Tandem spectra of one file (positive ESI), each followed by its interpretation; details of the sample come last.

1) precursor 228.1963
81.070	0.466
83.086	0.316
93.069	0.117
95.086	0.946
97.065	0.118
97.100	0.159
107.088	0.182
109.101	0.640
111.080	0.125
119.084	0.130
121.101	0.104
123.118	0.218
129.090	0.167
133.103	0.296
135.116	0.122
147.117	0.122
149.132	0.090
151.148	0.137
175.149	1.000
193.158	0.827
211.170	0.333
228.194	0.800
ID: Composition C13H26NO2+; not identified further. (p = 1.00). It comes off at 190 s.
Peak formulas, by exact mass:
228.194 C13H26NO2+ precursor
211.170 C13H23O2+
193.158 C13H21O+
175.149 C13H19+
151.148 C11H19+
149.132 C11H17+
147.117 C11H15+
135.116 C10H15+
129.090 C7H13O2+
121.101 C9H13+
119.084 C9H11+
111.080 C7H11O+
109.101 C8H13+
97.100 C7H13+
97.065 C6H9O+
95.086 C7H11+
93.069 C7H9+
83.086 C6H11+
81.070 C6H9+

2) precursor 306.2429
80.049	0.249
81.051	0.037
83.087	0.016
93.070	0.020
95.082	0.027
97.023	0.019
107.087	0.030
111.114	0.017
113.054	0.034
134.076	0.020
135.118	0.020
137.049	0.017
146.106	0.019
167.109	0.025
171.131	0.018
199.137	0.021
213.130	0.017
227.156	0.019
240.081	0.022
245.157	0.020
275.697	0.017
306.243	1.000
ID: Composition C19H32NO2+; not identified further. (p = 0.97). It comes off at 190 s.
Peak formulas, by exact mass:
306.243 C19H32NO2+ precursor
93.070 C7H9+
80.049 C5H6N+

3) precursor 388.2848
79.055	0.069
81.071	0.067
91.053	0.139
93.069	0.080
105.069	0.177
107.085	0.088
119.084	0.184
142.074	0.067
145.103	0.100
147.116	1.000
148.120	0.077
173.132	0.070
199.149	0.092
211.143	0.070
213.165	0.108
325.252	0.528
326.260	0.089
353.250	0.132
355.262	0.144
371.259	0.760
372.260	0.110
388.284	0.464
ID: Composition C24H38NO3+; not identified further. Likely class: Steroids and steroid derivatives. (p = 1.00). It comes off at 194 s.
Peak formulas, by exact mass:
388.284 C24H38NO3+ precursor
371.259 C24H35O3+
325.252 C23H33O+
213.165 C16H21+
199.149 C15H19+
173.132 C13H17+
147.116 C11H15+
119.084 C9H11+
107.085 C8H11+
105.069 C8H9+
93.069 C7H9+
79.055 C6H7+

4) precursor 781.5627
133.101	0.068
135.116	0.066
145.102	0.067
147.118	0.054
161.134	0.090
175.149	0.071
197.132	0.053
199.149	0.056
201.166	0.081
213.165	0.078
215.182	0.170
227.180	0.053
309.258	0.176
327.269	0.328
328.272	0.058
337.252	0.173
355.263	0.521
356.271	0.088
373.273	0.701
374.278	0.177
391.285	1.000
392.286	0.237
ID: Composition C48H77O8+; not identified further. (p = 1.00). It comes off at 211 s.
Peak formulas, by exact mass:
391.285 C24H39O4+
373.273 C24H37O3+
355.263 C24H35O2+
337.252 C24H33O+
327.269 C23H35O+
309.258 C23H33+
227.180 C17H23+
213.165 C16H21+
197.132 C15H17+
175.149 C13H19+
147.118 C11H15+
145.102 C11H13+
135.116 C10H15+
133.101 C10H13+

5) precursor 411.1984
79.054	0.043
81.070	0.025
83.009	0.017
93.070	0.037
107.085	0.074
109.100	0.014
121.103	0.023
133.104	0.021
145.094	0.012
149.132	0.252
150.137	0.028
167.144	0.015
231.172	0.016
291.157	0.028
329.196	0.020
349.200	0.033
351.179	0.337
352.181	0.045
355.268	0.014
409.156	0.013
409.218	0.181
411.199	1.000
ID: Likely formula C19H32O8 ([M+Na]+, ion C19H32NaO8+). Likely class: Carboxylic acids and derivatives. (p = 0.96). It comes off at 211 s.
Peak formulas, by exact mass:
411.199 C19H32NaO8+ precursor
349.200 C18H30NaO5+
329.196 C17H29O6+
167.144 C11H19O+
149.132 C11H17+
107.085 C8H11+
93.070 C7H9+
81.070 C6H9+
79.054 C6H7+

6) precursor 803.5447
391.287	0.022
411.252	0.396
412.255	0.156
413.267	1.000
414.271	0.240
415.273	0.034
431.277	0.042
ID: Composition C48H76NaO8+; not identified further. (p = 1.00). It comes off at 215 s.

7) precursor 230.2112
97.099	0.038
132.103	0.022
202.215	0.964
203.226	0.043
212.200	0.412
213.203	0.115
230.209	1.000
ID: Likely formula C13H27NO2 ([M+H]+, ion C13H28NO2+). (p = 0.97). It comes off at 222 s.
Peak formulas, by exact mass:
230.209 C13H28NO2+ precursor
212.200 C13H26NO+
202.215 C12H28NO+

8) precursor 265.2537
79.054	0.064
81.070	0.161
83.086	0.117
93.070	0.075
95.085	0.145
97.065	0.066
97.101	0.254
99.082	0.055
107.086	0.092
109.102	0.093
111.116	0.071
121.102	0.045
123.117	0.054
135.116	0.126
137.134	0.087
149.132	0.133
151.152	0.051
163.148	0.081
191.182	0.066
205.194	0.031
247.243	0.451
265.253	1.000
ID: Composition C18H33O+; not identified further. Likely class: Fatty Acyls. (p = 1.00). It comes off at 302 s.
Peak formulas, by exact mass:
265.253 C18H33O+ precursor
247.243 C18H31+
205.194 C15H25+
163.148 C12H19+
149.132 C11H17+
135.116 C10H15+
123.117 C9H15+
121.102 C9H13+
111.116 C8H15+
107.086 C8H11+
97.101 C7H13+
97.065 C6H9O+
95.085 C7H11+
93.070 C7H9+
83.086 C6H11+
81.070 C6H9+
79.054 C6H7+

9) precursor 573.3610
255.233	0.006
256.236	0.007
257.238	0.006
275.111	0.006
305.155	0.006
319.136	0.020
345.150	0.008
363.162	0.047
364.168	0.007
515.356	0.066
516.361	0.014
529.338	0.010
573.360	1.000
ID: Likely formula C28H54O10 ([M+Na]+, ion C28H54NaO10+). (p = 0.94). It comes off at 308 s.
Candidates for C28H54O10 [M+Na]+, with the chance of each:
CCCCCCCCCCCCCC(=O)OCCOCCOCCOCCOCCOCCOCC(=O)O (in silico), p=22%
not listed, p=78%
Peak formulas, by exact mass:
573.360 C28H54NaO10+ precursor
345.150 C14H26NaO8+
255.233 C16H31O2+

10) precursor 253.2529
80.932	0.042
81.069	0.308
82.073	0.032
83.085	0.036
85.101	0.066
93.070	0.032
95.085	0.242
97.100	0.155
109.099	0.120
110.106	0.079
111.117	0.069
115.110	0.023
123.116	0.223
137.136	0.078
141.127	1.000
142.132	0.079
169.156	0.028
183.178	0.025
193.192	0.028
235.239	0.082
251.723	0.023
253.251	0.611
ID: Composition C17H33O+; not identified further. (p = 1.00). It comes off at 312 s.
Peak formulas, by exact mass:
253.251 C17H33O+ precursor
141.127 C9H17O+
123.116 C9H15+
111.117 C8H15+
97.100 C7H13+
95.085 C7H11+
85.101 C6H13+
81.069 C6H9+

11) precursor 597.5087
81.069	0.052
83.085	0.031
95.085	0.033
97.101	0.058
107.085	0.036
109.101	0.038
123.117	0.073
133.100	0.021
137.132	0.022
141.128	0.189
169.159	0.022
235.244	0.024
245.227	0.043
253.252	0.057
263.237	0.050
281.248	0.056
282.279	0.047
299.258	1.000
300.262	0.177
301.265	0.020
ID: Composition C36H69O6+; not identified further. Likely class: Fatty Acyls. (p = 1.00). It comes off at 313 s.
Peak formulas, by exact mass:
299.258 C18H35O3+
281.248 C18H33O2+
263.237 C18H31O+
253.252 C17H33O+
245.227 C18H29+
141.128 C9H17O+
123.117 C9H15+
97.101 C7H13+
81.069 C6H9+

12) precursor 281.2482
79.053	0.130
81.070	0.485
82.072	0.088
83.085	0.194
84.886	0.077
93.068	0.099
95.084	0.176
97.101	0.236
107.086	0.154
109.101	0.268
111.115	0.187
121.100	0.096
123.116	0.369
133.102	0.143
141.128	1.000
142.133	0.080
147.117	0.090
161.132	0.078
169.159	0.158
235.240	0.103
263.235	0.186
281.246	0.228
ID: Composition C18H33O2+; not identified further. (p = 1.00). It comes off at 314 s.
Peak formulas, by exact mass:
281.246 C18H33O2+ precursor
263.235 C18H31O+
235.240 C17H31+
169.159 C11H21O+
147.117 C11H15+
141.128 C9H17O+
133.102 C10H13+
123.116 C9H15+
109.101 C8H13+
107.086 C8H11+
97.101 C7H13+
95.084 C7H11+
83.085 C6H11+
81.070 C6H9+
79.053 C6H7+

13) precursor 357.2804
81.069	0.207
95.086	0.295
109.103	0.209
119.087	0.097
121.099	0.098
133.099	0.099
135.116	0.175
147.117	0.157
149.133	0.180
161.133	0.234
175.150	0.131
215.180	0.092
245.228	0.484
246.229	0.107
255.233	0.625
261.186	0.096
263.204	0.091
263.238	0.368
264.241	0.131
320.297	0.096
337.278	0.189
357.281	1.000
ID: Best ion formula, uncertain: C24H37O2+. (p = 0.77). It comes off at 323 s.
Peak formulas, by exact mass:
263.238 C18H31O+
261.186 C17H25O2+
255.233 C16H31O2+
245.228 C18H29+
215.180 C16H23+
161.133 C12H17+
149.133 C11H17+
147.117 C11H15+
135.116 C10H15+
95.086 C7H11+
81.069 C6H9+

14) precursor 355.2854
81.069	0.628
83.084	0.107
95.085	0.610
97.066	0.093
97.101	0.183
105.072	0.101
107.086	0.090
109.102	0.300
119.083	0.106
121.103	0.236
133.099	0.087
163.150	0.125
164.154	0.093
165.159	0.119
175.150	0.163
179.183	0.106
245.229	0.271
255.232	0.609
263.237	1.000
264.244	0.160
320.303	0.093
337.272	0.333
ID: Level 3: C21H38O4 | [M+H]+ | MG 18:2 or isomer. It comes off at 324 s.
Peak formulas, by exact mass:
337.272 C21H37O3+
263.237 C18H31O+
109.102 C8H13+
107.086 C8H11+
97.101 C7H13+
97.066 C6H9O+
95.085 C7H11+
81.069 C6H9+

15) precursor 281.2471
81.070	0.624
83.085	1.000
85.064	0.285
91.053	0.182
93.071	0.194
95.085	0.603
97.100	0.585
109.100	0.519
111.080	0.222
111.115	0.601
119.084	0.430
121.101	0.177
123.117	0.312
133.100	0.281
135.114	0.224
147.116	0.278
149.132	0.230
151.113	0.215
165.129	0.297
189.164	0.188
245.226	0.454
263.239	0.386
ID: Composition C18H33O2+; not identified further. (p = 1.00). It comes off at 368 s.
Peak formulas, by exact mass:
245.226 C18H29+
149.132 C11H17+
147.116 C11H15+
133.100 C10H13+
123.117 C9H15+
121.101 C9H13+
119.084 C9H11+
111.080 C7H11O+
97.100 C7H13+
95.085 C7H11+
91.053 C7H7+
85.064 C5H9O+
83.085 C6H11+
81.070 C6H9+

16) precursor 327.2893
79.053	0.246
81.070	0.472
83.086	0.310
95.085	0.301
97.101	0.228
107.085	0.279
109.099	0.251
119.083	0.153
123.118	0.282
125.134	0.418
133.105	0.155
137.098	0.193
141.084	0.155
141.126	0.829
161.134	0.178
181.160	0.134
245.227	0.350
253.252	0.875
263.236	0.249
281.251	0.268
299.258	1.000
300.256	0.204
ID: Likely formula C20H38O3 ([M+H]+, ion C20H39O3+). (p = 0.94). It comes off at 392 s.
Candidates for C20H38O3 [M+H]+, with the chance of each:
ethyl 10-oxooctadecanoate, CCCCCCCCC(=O)CCCCCCCCC(=O)OCC, p=25%
not listed, p=75%
Peak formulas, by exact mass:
299.258 C18H35O3+
263.236 C18H31O+
253.252 C17H33O+
245.227 C18H29+
107.085 C8H11+
97.101 C7H13+
95.085 C7H11+
83.086 C6H11+
81.070 C6H9+

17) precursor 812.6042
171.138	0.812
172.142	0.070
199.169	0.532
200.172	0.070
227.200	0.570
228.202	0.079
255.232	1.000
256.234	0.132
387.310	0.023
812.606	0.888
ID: Likely formula C42H82O13 ([M+NH4]+, ion C42H86NO13+). (p = 0.97). It comes off at 404 s.
Candidates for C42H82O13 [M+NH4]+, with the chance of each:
CCCCCCCCCCCC(=O)OCCOCCOCCOCCOCCOCCOCCOCCOCCOCCOC(=O)CCCCCCCCC, p=25%
CCCCCCCCCCCCCC(=O)OCCOCCOCCOCCOCCOCCOCCOCCOCCOCCOC(=O)CCCCCCC (in silico), p=9%
not listed, p=66%
Peak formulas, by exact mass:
812.606 C42H86NO13+ precursor
255.232 C16H31O2+
227.200 C14H27O2+
199.169 C12H23O2+
171.138 C10H19O2+

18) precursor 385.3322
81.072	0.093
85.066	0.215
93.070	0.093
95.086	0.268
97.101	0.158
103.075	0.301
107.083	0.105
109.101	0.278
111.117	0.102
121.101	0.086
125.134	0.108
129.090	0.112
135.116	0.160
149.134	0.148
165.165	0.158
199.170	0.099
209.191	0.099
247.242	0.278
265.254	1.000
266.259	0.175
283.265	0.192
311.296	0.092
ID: Likely formula C23H44O4 ([M+H]+, ion C23H45O4+). (p = 0.93). It comes off at 411 s.
Candidates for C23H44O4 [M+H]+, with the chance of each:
9-pentanoyloxyoctadecanoic acid, CCCCCCCCCC(CCCCCCCC(=O)O)OC(=O)CCCC, p=20%
12-pentanoyloxyoctadecanoic acid, CCCCCCC(CCCCCCCCCCC(=O)O)OC(=O)CCCC, p=8%
12-(3-methylbutanoyloxy)octadecanoic acid, CCCCCCC(CCCCCCCCCCC(=O)O)OC(=O)CC(C)C, p=5%
12-(oxan-2-yloxy)octadecanoic acid, CCCCCCC(CCCCCCCCCCC(=O)O)OC1CCCCO1, p=4%
not listed, p=63%
Peak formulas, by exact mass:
265.254 C18H33O+
209.191 C14H25O+
199.170 C12H23O2+
135.116 C10H15+
129.090 C7H13O2+
121.101 C9H13+
111.117 C8H15+
109.101 C8H13+
103.075 C5H11O2+
97.101 C7H13+
95.086 C7H11+
93.070 C7H9+

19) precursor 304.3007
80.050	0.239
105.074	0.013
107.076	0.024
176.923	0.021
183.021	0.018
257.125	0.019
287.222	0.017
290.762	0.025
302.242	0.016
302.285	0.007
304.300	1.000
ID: Composition C21H38N+; not identified further. (p = 1.00). It comes off at 413 s.
Peak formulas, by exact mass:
304.300 C21H38N+ precursor
80.050 C5H6N+

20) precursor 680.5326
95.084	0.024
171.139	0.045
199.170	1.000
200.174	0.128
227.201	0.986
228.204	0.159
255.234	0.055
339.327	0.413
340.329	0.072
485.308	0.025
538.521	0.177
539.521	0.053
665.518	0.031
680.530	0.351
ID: Likely formula C36H70O10 ([M+NH4]+, ion C36H74NO10+). Likely class: Fatty Acyls. (p = 0.94). It comes off at 423 s.
Candidates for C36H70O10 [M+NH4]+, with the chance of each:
CCCCCCCCCCCC(=O)OCCOCCOCCOCCOCCOCCOCCOC(=O)CCCCCCCCC, p=50%
CCCCCCCCCCCCCC(=O)OCCOCCOCCOCCOCCOCCOCCOC(=O)CCCCCCC (in silico), p=6%
not listed, p=44%
Peak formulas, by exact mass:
680.530 C36H74NO10+ precursor
538.521 C34H68NO3+
339.327 C22H43O2+
227.201 C14H27O2+
199.170 C12H23O2+

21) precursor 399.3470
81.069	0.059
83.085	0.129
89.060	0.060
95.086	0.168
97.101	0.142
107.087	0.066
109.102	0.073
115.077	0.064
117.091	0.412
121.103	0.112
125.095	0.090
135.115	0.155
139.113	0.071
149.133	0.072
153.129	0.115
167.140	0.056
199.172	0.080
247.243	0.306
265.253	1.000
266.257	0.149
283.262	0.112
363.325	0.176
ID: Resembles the [M+H]+ spectrum of MG 18:1 (m/z 357.2999); the precursor differs by +C3H6. Ion C24H47O4+, neutral C24H46O4. The scaffold is a hypothesis. It comes off at 429 s.
Peak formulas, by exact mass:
283.262 C18H35O2+
265.253 C18H33O+
149.133 C11H17+
125.095 C8H13O+
117.091 C6H13O2+
109.102 C8H13+
97.101 C7H13+
95.086 C7H11+
83.085 C6H11+
81.069 C6H9+

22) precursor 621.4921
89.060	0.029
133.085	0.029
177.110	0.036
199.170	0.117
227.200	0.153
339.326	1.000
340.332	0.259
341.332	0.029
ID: Likely formula C34H68O9 ([M+H]+, ion C34H69O9+). (p = 0.92). It comes off at 430 s.
Candidates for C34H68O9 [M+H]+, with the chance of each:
CCCCCCCCCCCCCCCCCCCC(=O)OCCOCCOCCOCCOCCOCCOCCO (in silico), p=20%
not listed, p=80%
Peak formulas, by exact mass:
339.326 C22H43O2+
227.200 C14H27O2+
199.170 C12H23O2+

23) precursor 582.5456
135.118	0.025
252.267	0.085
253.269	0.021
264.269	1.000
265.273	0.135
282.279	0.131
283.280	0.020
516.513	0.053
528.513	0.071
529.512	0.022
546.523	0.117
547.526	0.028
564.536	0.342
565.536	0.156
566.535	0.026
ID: Likely formula C36H71NO4 ([M+H]+, ion C36H72NO4+). (p = 1.00). It comes off at 449 s.
Peak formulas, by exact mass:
564.536 C36H70NO3+
546.523 C36H68NO2+
528.513 C36H66NO+
516.513 C35H66NO+
282.279 C18H36NO+
264.269 C18H34N+
252.267 C17H34N+

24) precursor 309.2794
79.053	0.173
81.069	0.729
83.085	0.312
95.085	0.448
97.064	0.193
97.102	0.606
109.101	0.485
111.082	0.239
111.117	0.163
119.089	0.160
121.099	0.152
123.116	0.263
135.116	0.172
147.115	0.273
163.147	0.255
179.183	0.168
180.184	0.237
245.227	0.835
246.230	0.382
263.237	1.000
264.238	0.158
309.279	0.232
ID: Likely formula C20H36O2 ([M+H]+, ion C20H37O2+). (p = 0.94). It comes off at 453 s.
Peak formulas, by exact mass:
309.279 C20H37O2+ precursor
263.237 C18H31O+
245.227 C18H29+
163.147 C12H19+
135.116 C10H15+
123.116 C9H15+
111.117 C8H15+
109.101 C8H13+
97.102 C7H13+
97.064 C6H9O+
95.085 C7H11+
83.085 C6H11+
81.069 C6H9+

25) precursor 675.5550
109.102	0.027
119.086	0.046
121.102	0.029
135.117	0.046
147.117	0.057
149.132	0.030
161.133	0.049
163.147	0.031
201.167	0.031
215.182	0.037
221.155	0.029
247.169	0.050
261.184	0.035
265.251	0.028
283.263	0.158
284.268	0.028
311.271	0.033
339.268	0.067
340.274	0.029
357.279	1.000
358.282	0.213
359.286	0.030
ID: Composition C42H75O6+; not identified further. Likely class: Steroids and steroid derivatives. (p = 0.90). It comes off at 460 s.
Peak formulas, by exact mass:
357.279 C24H37O2+
339.268 C24H35O+
283.263 C18H35O2+
247.169 C16H23O2+
161.133 C12H17+
147.117 C11H15+
135.117 C10H15+
119.086 C9H11+

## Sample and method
Organism: Homo sapiens
Acquired on: maXis
Material: feces (swab extract)
Extract: 90% ethanol
Project: AMG 500 09202016
